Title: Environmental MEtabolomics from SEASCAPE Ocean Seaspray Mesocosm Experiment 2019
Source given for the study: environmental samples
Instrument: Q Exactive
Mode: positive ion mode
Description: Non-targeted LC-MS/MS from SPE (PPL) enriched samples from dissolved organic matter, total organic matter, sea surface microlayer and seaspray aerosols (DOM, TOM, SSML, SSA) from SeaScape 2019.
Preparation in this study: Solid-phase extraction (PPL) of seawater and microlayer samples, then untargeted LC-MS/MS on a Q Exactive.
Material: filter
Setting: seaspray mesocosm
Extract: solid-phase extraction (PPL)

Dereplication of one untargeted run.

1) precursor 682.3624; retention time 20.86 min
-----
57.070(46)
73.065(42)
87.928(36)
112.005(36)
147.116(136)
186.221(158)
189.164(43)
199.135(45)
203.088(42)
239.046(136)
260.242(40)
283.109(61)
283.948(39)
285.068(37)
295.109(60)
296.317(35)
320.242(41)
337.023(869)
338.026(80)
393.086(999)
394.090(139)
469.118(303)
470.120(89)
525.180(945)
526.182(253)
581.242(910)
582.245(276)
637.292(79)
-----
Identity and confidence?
Unassigned.

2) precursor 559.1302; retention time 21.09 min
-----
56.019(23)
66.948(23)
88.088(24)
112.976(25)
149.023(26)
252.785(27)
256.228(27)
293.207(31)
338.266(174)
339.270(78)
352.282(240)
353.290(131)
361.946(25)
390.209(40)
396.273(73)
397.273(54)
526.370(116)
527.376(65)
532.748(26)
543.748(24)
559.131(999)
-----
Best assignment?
Unknown.

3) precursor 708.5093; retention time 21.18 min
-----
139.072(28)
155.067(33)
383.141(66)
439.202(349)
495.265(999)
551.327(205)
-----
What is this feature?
Unknown.

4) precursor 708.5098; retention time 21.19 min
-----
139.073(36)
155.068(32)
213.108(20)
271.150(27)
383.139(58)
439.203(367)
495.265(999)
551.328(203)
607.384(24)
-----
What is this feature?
No confident match or formula.

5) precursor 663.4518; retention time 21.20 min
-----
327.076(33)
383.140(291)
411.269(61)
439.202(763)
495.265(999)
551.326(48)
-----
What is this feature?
No annotation.

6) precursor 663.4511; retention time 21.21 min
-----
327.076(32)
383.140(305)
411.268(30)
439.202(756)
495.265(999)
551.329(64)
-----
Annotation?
No confident match or formula.

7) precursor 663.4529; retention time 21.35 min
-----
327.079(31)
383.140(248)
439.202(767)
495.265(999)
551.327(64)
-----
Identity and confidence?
Unassigned.

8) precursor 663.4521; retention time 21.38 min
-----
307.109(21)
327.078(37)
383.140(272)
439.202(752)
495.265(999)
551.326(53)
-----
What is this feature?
No confident match or formula.

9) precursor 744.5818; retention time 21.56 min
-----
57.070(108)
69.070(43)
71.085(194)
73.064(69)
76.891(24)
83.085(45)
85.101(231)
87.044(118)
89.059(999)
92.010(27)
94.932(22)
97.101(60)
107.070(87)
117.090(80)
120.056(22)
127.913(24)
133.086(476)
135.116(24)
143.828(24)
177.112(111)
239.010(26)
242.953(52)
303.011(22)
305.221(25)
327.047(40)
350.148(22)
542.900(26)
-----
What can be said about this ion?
Ion C38H82NO12+, likely [M+NH4]+ of C38H78O12; structure open. Class: Organooxygen compounds. Confidence 0.96.
Candidates for C38H78O12 [M+NH4]+, with the chance of each: CCCCCCCCCCCCCCCCOCCOCCOCCOCCOCCOCCOCCOCCOCCOCCOCCO 44%; other 56%
Fragment ions: 177.112 C8H17O4+; 133.086 C6H13O3+; 117.090 C6H13O2+; 107.070 C4H11O3+; 97.101 C7H13+; 89.059 C4H9O2+; 87.044 C4H7O2+; 85.101 C6H13+; 83.085 C6H11+; 73.064 C4H9O+; 71.085 C5H11+; 69.070 C5H9+; 57.070 C4H9+

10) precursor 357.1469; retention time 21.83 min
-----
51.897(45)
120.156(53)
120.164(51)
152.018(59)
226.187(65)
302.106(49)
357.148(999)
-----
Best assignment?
Unknown.

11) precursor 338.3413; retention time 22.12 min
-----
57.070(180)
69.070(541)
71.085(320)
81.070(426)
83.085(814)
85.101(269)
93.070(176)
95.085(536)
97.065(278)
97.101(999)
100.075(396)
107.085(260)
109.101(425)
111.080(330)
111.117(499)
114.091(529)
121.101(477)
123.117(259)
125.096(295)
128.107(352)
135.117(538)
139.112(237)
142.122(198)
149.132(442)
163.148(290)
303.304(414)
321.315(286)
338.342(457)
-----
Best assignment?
Lipid FA 22:1 amide (C22H43NO, [M+H]+), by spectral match. Belongs to fatty acid amide.
Fragment ions: 338.342 precursor; 321.315 C22H41O+ (NH3 lost); 303.304 C22H39+ (H2O + NH3 lost); 163.148 C12H19+; 149.132 C11H17+; 142.122 C8H16NO+; 139.112 C9H15O+; 135.117 C10H15+; 128.107 C7H14NO+; 125.096 C8H13O+; 123.117 C9H15+; 121.101 C9H13+; 114.091 C6H12NO+; 111.117 C8H15+; 111.080 C7H11O+; 109.101 C8H13+; 107.085 C8H11+; 100.075 C5H10NO+; 97.101 C7H13+; 97.065 C6H9O+; 95.085 C7H11+; 93.070 C7H9+; 85.101 C6H13+; 83.085 C6H11+; 81.070 C6H9+; 71.085 C5H11+; 69.070 C5H9+; 57.070 C4H9+

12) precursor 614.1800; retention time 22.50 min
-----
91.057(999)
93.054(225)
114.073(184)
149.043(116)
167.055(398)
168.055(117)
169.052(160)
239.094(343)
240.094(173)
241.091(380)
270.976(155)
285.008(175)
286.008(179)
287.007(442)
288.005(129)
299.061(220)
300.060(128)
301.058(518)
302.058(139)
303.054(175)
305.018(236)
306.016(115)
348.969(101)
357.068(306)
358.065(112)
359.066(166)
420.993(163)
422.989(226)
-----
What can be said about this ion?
Not annotated.

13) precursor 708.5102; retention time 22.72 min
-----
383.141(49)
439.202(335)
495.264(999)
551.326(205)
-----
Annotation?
Not annotated.

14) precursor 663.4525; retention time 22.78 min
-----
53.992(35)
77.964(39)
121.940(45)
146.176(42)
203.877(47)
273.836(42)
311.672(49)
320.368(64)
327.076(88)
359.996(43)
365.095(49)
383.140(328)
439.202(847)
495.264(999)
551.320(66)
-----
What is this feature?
Unknown.

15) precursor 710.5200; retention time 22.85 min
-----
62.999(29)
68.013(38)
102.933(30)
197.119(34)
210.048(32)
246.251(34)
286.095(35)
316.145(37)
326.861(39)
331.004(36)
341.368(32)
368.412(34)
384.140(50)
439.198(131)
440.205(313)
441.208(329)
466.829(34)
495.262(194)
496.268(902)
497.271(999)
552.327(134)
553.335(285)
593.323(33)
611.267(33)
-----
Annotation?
Unknown.

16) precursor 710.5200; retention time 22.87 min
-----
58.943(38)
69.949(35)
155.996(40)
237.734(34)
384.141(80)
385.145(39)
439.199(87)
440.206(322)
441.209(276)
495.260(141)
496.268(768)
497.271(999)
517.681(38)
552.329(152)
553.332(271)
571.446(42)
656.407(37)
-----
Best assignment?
Unknown.

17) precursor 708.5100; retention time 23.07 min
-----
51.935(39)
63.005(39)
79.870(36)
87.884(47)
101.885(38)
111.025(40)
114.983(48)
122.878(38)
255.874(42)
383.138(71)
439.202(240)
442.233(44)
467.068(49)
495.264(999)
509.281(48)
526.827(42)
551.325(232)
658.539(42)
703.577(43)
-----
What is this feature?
Not annotated.

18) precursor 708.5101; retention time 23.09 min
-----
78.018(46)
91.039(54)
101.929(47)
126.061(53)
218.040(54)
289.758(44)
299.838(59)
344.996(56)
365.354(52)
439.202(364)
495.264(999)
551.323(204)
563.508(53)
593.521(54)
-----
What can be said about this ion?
Not annotated.

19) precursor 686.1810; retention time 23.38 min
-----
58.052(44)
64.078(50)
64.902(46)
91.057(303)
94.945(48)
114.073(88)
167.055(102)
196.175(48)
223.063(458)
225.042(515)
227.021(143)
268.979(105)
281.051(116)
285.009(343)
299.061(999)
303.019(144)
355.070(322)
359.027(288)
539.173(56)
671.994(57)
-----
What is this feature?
Unassigned.

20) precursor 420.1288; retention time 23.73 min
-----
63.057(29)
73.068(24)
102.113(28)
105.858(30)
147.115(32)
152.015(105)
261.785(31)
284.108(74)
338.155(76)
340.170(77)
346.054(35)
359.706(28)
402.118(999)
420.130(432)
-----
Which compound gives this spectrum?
No annotation.

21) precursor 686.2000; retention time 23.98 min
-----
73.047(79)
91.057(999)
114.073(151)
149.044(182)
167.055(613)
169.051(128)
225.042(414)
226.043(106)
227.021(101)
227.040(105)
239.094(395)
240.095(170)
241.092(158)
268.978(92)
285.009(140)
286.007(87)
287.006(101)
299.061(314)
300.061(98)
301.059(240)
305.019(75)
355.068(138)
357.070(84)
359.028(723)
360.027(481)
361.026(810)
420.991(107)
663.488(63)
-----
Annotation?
No annotation.

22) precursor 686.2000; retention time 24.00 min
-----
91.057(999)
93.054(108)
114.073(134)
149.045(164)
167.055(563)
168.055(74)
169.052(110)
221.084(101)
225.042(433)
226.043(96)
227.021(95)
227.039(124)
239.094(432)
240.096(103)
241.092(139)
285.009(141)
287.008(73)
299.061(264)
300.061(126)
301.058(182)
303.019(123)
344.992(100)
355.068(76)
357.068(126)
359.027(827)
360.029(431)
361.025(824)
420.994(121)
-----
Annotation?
Unassigned.
